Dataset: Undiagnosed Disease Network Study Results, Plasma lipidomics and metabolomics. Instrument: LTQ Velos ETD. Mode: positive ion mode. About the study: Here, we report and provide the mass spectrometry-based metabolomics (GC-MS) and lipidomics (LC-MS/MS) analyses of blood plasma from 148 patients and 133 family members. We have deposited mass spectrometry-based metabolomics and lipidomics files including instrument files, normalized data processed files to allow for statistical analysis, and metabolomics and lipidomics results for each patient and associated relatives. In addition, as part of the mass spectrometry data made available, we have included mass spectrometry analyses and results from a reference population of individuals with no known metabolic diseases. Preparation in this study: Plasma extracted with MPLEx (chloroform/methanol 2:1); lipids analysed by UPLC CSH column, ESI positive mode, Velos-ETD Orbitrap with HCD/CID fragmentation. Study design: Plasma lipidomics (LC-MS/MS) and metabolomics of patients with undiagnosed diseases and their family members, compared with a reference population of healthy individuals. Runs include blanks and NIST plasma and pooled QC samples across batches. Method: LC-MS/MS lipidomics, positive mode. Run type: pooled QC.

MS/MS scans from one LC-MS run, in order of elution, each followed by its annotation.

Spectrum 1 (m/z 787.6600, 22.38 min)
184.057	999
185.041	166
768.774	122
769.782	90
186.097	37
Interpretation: Unassigned.

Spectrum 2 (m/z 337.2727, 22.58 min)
337.273	999 [C21H37O3+ (precursor)]
95.085	269 [C7H11+]
109.101	191 [C8H13+]
263.236	135 [C18H31O+ (C3H6O2 lost)]
123.117	114 [C9H15+]
121.101	97 [C9H13+]
97.101	77 [C7H13+]
133.101	73 [C10H13+]
147.117	69 [C11H15+ (C10H22O3 lost)]
161.132	65 [C12H17+ (C9H20O3 lost)]
135.117	63 [C10H15+]
93.069	63 [C7H9+]
107.085	63 [C8H11+]
245.226	62 [C18H29+ (C3H8O3 lost)]
Interpretation: Ion formula C21H37O3+; adduct and structure open. Estimated probability 1.00.

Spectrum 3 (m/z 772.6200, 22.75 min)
184.073	999 [C5H15NO4P+]
631.651	223
504.415	104 [C28H59NO4P+]
712.645	89
713.657	29
508.434	25
711.747	16
Interpretation: ether phosphatidylcholine; PC O-36:2; C44H86NO7P; [M+H]+.

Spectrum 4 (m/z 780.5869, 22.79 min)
389.304	999 [C25H41O3+]
392.292	196 [C20H43NO4P+]
294.315	123 [C20H40N+]
95.085	59 [C7H11+]
121.101	55 [C9H13+]
93.069	46 [C7H9+]
119.085	38
107.085	36
91.054	36
135.117	36
133.101	34
105.070	32
109.101	30
131.085	21
Interpretation: Ion formula C45H83NO7P+; adduct and structure open. Estimated probability 1.00.

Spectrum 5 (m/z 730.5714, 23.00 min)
339.288	999 [C21H39O3+]
392.292	157 [C20H43NO4P+]
340.292	142
294.315	110 [C20H40N+]
367.320	43 [C23H43O3+]
95.085	35
135.117	35
265.252	32
121.101	30
109.101	26
393.296	23
97.101	23
247.242	21
149.132	20
Interpretation: Ion formula C41H81NO7P+; adduct and structure open. Estimated probability 0.99.

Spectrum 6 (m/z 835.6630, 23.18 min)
652.600	999
776.592	384 [C44H84NNaO6P+ (C3H9N lost)]
653.604	284
146.982	121 [C2H5NaO4P+]
777.596	119
835.666	33 [C47H93N2NaO6P+ (precursor)]
612.608	26
630.618	22
Interpretation: Likely formula C47H93N2O6P ([M+Na]+, ion C47H93N2NaO6P+). Estimated probability 0.95.

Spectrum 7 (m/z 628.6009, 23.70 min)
262.252	999 [C18H32N+]
264.268	498 [C18H34N+]
280.263	188 [C18H34NO+]
250.253	123 [C17H32N+]
282.279	96 [C18H36NO+]
628.600	65 [C42H78NO2+ (precursor)]
252.268	60 [C17H34N+]
610.592	35
411.346	21
95.085	19
109.101	17
383.315	16
355.284	15
467.408	14
Interpretation: Lipid: Cer 42:3;O2 (C42H79NO3, [M+H-H2O]+).

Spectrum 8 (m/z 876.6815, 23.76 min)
184.073	999 [C5H15NO4P+]
526.340	199 [C29H51O6P+•]
816.716	86
590.467	54 [C36H65NO3P+]
817.691	51
795.689	22
601.471	20
825.871	17
796.713	16
858.734	15
542.390	15
602.566	12
823.853	11
815.749	11
Interpretation: Lipid: PC O-44:6 (C52H94NO7P, [M+H]+). Sum composition; the individual chains are not resolved.

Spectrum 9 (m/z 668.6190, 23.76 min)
311.294	999 [C20H39O2+]
283.263	992 [C18H35O2+]
668.615	204 [C41H82NO5+ (precursor)]
312.297	39
284.266	30
Interpretation: Best ion formula, uncertain: C41H82NO5+.

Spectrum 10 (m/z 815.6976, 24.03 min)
184.073	999 [C5H15NO4P+]
146.981	151
691.600	98 [C40H84O6P+ (C7H12N2 lost)]
376.393	42 [C26H50N+]
798.575	40
797.585	34
125.000	32
669.609	30
692.612	25
229.769	16
484.977	14
250.736	14
256.298	13
240.817	13
Interpretation: [M+H]+ of SM 42:1;O2, C47H95N2O6P. Estimated probability 0.97.

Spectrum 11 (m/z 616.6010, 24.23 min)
262.252	999 [C18H32N+]
280.263	192 [C18H34NO+]
250.253	140 [C17H32N+]
264.268	32
354.373	22
598.591	18
248.237	10
Interpretation: Ion formula C41H78NO2+; adduct and structure open. Estimated probability 0.99.

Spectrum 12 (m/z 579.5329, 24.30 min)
579.533	999 [C37H71O4+ (precursor)]
95.085	511 [C7H11+]
109.101	375 [C8H13+]
123.116	225 [C9H15+]
97.101	212 [C7H13+]
239.236	142 [C16H31O+]
137.132	101 [C10H17+]
111.116	99 [C8H15+]
267.267	89 [C18H35O+]
151.148	46 [C11H19+]
249.257	29 [C18H33+]
221.226	28 [C16H29+]
125.132	28 [C9H17+]
165.163	24 [C12H21+]
Interpretation: Ion formula C37H71O4+; adduct and structure open. Estimated probability 1.00.

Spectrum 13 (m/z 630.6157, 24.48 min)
264.268	999 [C18H34N+]
282.279	218 [C18H36NO+]
252.269	133 [C17H34N+]
265.272	66
612.608	21
283.282	14
630.618	13 [C42H80NO2+ (precursor)]
Interpretation: Cer 18:1;O2/24:1, C42H81NO3, [M+H-H2O]+; ceramide by its class-specific fragments.

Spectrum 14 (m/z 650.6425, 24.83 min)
632.634	999 [C42H82NO2+ (H2O lost)]
284.295	341 [C18H38NO+]
650.644	285 [C42H84NO3+ (precursor)]
266.284	173 [C18H36N+]
300.289	86 [C18H38NO2+]
302.305	76 [C18H40NO2+]
614.623	67 [C42H80NO+ (2 H2O lost)]
282.279	57 [C18H36NO+]
264.268	52 [C18H34N+]
366.373	33
265.252	27
368.388	27
95.085	24
268.300	21
Interpretation: Ion formula C42H84NO3+; adduct and structure open. Estimated probability 1.00.

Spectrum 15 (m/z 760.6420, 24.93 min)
463.378	999 [C29H51O4+]
184.073	559
599.503	395 [C39H67O4+ (C8H19NO2 lost)]
127.112	152 [C8H15O+]
263.237	135 [C18H31O+]
465.393	118 [C29H53O4+]
109.101	107 [C8H13+]
95.085	100 [C7H11+]
461.363	67 [C29H49O4+]
123.117	59 [C9H15+]
135.117	56 [C10H15+]
121.101	54 [C9H13+]
245.226	42 [C18H29+]
149.132	39
Interpretation: [M+NH4]+ of TG 44:4, C47H82O6 (rule-based lipid annotation).

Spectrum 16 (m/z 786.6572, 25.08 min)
184.073	999
489.393	381 [C31H53O4+]
491.409	377 [C31H55O4+]
597.487	231 [C39H65O4+ (C10H23NO2 lost)]
95.085	104 [C7H11+]
261.221	87 [C18H29O+]
155.143	83 [C10H19O+]
135.117	77 [C10H15+]
121.101	63 [C9H13+]
263.236	62 [C18H31O+]
109.101	55 [C8H13+]
107.085	41 [C8H11+]
93.069	40 [C7H9+]
599.502	39
Interpretation: Level 3: TG 46:5 | C49H84O6 | [M+NH4]+.

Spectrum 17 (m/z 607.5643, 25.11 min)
607.565	999 [C39H75O4+ (precursor)]
95.085	269 [C7H11+]
109.101	194 [C8H13+]
97.101	147 [C7H13+]
267.268	127 [C18H35O+]
123.117	123 [C9H15+]
111.116	82 [C8H15+]
137.132	67 [C10H17+]
249.257	40 [C18H33+]
151.148	26 [C11H19+]
495.266	21
125.132	19 [C9H17+]
165.163	13 [C12H21+]
193.195	9
Interpretation: Ion formula C39H75O4+; adduct and structure open. Likely class: Glycerolipids. Estimated probability 1.00.

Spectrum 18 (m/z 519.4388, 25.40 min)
519.440	999 [C33H59O4+ (precursor)]
95.085	536 [C7H11+]
109.101	454 [C8H13+]
183.174	277 [C12H23O+]
263.236	249 [C18H31O+]
123.116	211 [C9H15+]
121.101	97 [C9H13+]
97.101	84 [C7H13+]
93.069	76 [C7H9+]
245.226	76 [C18H29+]
137.132	73 [C10H17+]
133.101	71 [C10H13+]
161.132	68 [C12H17+]
149.132	68 [C11H17+]
Interpretation: Ion formula C33H59O4+; adduct and structure open. Likely class: Glycerolipids. Estimated probability 0.94.

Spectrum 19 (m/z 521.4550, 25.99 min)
521.455	999 [C33H61O4+ (precursor)]
95.085	415 [C7H11+]
109.101	354 [C8H13+]
183.174	255 [C12H23O+]
265.252	174 [C18H33O+]
135.117	172 [C10H15+]
121.101	156 [C9H13+]
97.101	144 [C7H13+]
123.117	129 [C9H15+]
247.241	85 [C18H31+]
149.132	80 [C11H17+]
165.163	75 [C12H21+]
111.116	65 [C8H15+]
107.085	43 [C8H11+]
Interpretation: Ion formula C33H61O4+; adduct and structure open. Likely class: Glycerolipids. Estimated probability 1.00.

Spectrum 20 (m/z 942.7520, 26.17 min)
337.273	999 [C21H37O3+]
95.085	784 [C7H11+]
119.085	768 [C9H11+]
91.054	726 [C7H7+]
133.101	704 [C10H13+]
131.085	650 [C10H11+]
93.070	622 [C7H9+]
105.070	605 [C8H9+]
597.487	592 [C39H65O4+]
121.101	568 [C9H13+]
203.179	501 [C15H23+]
109.101	471 [C8H13+]
117.070	450 [C9H9+]
145.101	450 [C11H13+]
Interpretation: [M+NH4]+ of TG 58:11, C61H96O6 (rule-based lipid annotation).

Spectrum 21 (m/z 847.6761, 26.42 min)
847.677	999 [C53H92NaO6+ (precursor)]
567.438	111
569.453	102
619.469	98 [C39H64NaO4+]
547.472	94 [C35H63O4+]
545.455	78 [C35H61O4+]
597.486	66 [C39H65O4+]
593.453	22
568.441	18
620.473	14
570.456	14
95.085	14 [C7H11+]
621.485	14
548.475	14
Interpretation: Likely formula C53H92O6 ([M+Na]+, ion C53H92NaO6+). Estimated probability 0.98.

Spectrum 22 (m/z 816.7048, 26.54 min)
495.440	999 [C31H59O4+]
543.440	391 [C35H59O4+]
95.085	353 [C7H11+]
523.471	315 [C33H63O4+]
313.273	304 [C19H37O3+]
184.073	292
109.101	279 [C8H13+]
575.502	276 [C37H67O4+]
571.471	250 [C37H63O4+]
203.179	243 [C15H23+]
285.242	204 [C17H33O3+]
549.487	190 [C35H65O4+]
133.101	173 [C10H13+]
123.117	172 [C9H15+]
Interpretation: [M+NH4]+ of TG 48:4, C51H90O6 (rule-based lipid annotation).

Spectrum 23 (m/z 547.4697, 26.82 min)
547.471	999 [C35H63O4+ (precursor)]
95.085	751 [C7H11+]
109.101	513 [C8H13+]
123.117	344 [C9H15+]
263.237	244 [C18H31O+]
121.101	222 [C9H13+]
211.205	205 [C14H27O+]
135.117	190 [C10H15+]
137.132	174 [C10H17+]
97.101	149 [C7H13+]
93.069	137 [C7H9+]
111.117	121 [C8H15+]
107.085	118 [C8H11+]
133.101	110 [C10H13+]
Interpretation: Ion formula C35H63O4+; adduct and structure open. Estimated probability 0.97.

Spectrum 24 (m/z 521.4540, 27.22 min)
521.456	999 [C33H61O4+ (precursor)]
95.085	696 [C7H11+]
109.101	599 [C8H13+]
121.101	323 [C9H13+]
135.117	296 [C10H15+]
97.101	270 [C7H13+]
183.174	239 [C12H23O+]
123.117	226 [C9H15+]
149.132	156 [C11H17+]
265.252	146 [C18H33O+]
111.116	117 [C8H15+]
93.069	96 [C7H9+]
107.085	92 [C8H11+]
247.241	83 [C18H31+]
Interpretation: Ion formula C33H61O4+; adduct and structure open. Estimated probability 1.00.

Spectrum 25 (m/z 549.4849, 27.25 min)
549.486	999 [C35H65O4+ (precursor)]
95.085	354 [C7H11+]
109.101	253 [C8H13+]
135.117	178 [C10H15+]
97.101	163 [C7H13+]
121.101	161 [C9H13+]
123.117	160 [C9H15+]
111.116	98 [C8H15+]
211.205	95 [C14H27O+]
137.132	94 [C10H17+]
265.252	90 [C18H33O+]
237.221	88 [C16H29O+]
149.132	84 [C11H17+]
239.237	60 [C16H31O+]
Interpretation: Ion formula C35H65O4+; adduct and structure open. Estimated probability 0.99.

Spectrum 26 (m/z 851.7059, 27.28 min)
851.708	999 [C53H96NaO6+ (precursor)]
549.487	100 [C35H65O4+]
571.469	96
569.453	64
623.501	63 [C39H68NaO4+]
595.469	60 [C37H64NaO4+]
547.472	52 [C35H63O4+]
601.518	51 [C39H69O4+]
573.487	49 [C37H65O4+]
597.484	46
575.502	43 [C37H67O4+]
95.085	13 [C7H11+]
550.491	11
572.473	10
Interpretation: Likely formula C53H96O6 ([M+Na]+, ion C53H96NaO6+). Estimated probability 0.93.

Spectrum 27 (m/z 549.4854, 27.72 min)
549.487	999 [C35H65O4+ (precursor)]
95.085	530 [C7H11+]
109.101	371 [C8H13+]
121.101	243 [C9H13+]
135.117	234 [C10H15+]
123.117	228 [C9H15+]
97.101	220 [C7H13+]
111.116	130 [C8H15+]
137.132	127 [C10H17+]
149.132	126 [C11H17+]
211.205	123 [C14H27O+]
265.252	114 [C18H33O+]
237.221	104 [C16H29O+]
247.241	64 [C18H31+]
Interpretation: Ion formula C35H65O4+; adduct and structure open. Estimated probability 0.99.

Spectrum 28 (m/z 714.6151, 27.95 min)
369.350	999 [C27H45+]
147.116	197 [C11H15+]
95.086	147 [C7H11+]
175.149	113
161.133	100
314.190	94 [C23H24N+]
669.549	92
135.116	87 [C10H15+]
102.082	74
313.903	69
273.255	69
470.060	69
158.830	67
108.976	66
Interpretation: cholesteryl ester; CE 22:6; C49H76O2; [M+NH4]+.

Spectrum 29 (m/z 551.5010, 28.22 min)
551.503	999 [C35H67O4+ (precursor)]
95.085	523 [C7H11+]
109.101	377 [C8H13+]
239.237	285 [C16H31O+]
123.117	225 [C9H15+]
97.101	167 [C7H13+]
137.132	104 [C10H17+]
111.117	60 [C8H15+]
221.226	53 [C16H29+]
151.148	46 [C11H19+]
165.164	38 [C12H21+]
125.132	38 [C9H17+]
179.179	14
211.205	11
Interpretation: Ion formula C35H67O4+; adduct and structure open. Estimated probability 1.00.

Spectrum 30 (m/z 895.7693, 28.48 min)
895.771	999 [C56H104NaO6+ (precursor)]
613.515	180
591.534	168 [C38H71O4+]
625.515	101 [C39H70NaO4+]
603.534	87 [C39H71O4+]
614.520	60
592.538	59
264.268	47
626.520	33
604.537	29
639.531	28 [C40H72NaO4+]
265.252	23 [C18H33O+]
599.500	22
617.549	22 [C40H73O4+]
Interpretation: Likely formula C56H104O6 ([M+Na]+, ion C56H104NaO6+). Estimated probability 0.99.

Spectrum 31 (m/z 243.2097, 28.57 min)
243.210	999 [C18H27+ (precursor)]
147.117	130 [C11H15+ (C7H12 lost)]
161.132	106 [C12H17+ (C6H10 lost)]
135.117	98 [C10H15+ (C8H12 lost)]
133.101	64 [C10H13+ (C8H14 lost)]
187.148	58 [C14H19+ (C4H8 lost)]
149.132	44 [C11H17+ (C7H10 lost)]
109.101	42 [C8H13+ (C10H14 lost)]
95.085	40 [C7H11+ (C11H16 lost)]
121.101	36 [C9H13+ (C9H14 lost)]
173.132	27 [C13H17+ (C5H10 lost)]
107.085	26 [C8H11+ (C10H16 lost)]
201.164	19 [C15H21+ (C3H6 lost)]
159.117	19 [C12H15+ (C6H12 lost)]
Interpretation: Ion formula C18H27+; adduct and structure open. Estimated probability 1.00.

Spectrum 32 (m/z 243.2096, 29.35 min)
243.210	999 [C18H27+ (precursor)]
147.117	120 [C11H15+ (C7H12 lost)]
161.132	103 [C12H17+ (C6H10 lost)]
135.117	95 [C10H15+ (C8H12 lost)]
187.148	59 [C14H19+ (C4H8 lost)]
133.101	55 [C10H13+ (C8H14 lost)]
149.132	46 [C11H17+ (C7H10 lost)]
109.101	39 [C8H13+ (C10H14 lost)]
95.085	38 [C7H11+ (C11H16 lost)]
121.101	37 [C9H13+ (C9H14 lost)]
173.132	31 [C13H17+ (C5H10 lost)]
107.085	21 [C8H11+ (C10H16 lost)]
201.163	18 [C15H21+ (C3H6 lost)]
159.116	17 [C12H15+ (C6H12 lost)]
Interpretation: Ion formula C18H27+; adduct and structure open. Estimated probability 1.00.

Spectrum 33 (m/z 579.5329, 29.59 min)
579.533	999 [C37H71O4+ (precursor)]
95.085	495 [C7H11+]
109.101	378 [C8H13+]
123.117	222 [C9H15+]
97.101	193 [C7H13+]
239.237	142 [C16H31O+]
111.116	102 [C8H15+]
137.132	99 [C10H17+]
267.268	80 [C18H35O+]
151.148	47 [C11H19+]
125.132	32 [C9H17+]
221.226	29 [C16H29+]
249.257	29 [C18H33+]
165.164	26 [C12H21+]
Interpretation: Ion formula C37H71O4+; adduct and structure open. Estimated probability 1.00.

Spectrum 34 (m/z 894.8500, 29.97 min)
593.549	999 [C38H73O4+]
621.580	749 [C40H77O4+]
607.564	498 [C39H75O4+]
649.612	240 [C42H81O4+]
635.596	216 [C41H79O4+]
579.533	199 [C37H71O4+]
551.503	162 [C35H67O4+]
565.518	126 [C36H69O4+]
523.472	111 [C33H63O4+]
509.455	105 [C32H61O4+]
537.487	99 [C34H65O4+]
283.263	95 [C18H35O2+]
95.085	79 [C7H11+]
109.101	59 [C8H13+]
Interpretation: triacylglycerol; TG 53:0; C56H108O6; [M+NH4]+.

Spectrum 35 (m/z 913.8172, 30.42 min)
913.817	999 [C57H110NaO6+ (precursor)]
607.565	233 [C39H75O4+]
629.547	195 [C39H74NaO4+]
635.596	70 [C41H79O4+]
657.578	55 [C41H78NaO4+]
608.569	46
630.552	38
579.534	31 [C37H71O4+]
601.516	26 [C37H70NaO4+]
551.504	24 [C35H67O4+]
573.484	20 [C35H66NaO4+]
95.085	20 [C7H11+]
109.101	17 [C8H13+]
636.600	16
Interpretation: Likely formula C57H110O6 ([M+Na]+, ion C57H110NaO6+). Likely class: Glycerolipids. Estimated probability 0.97.
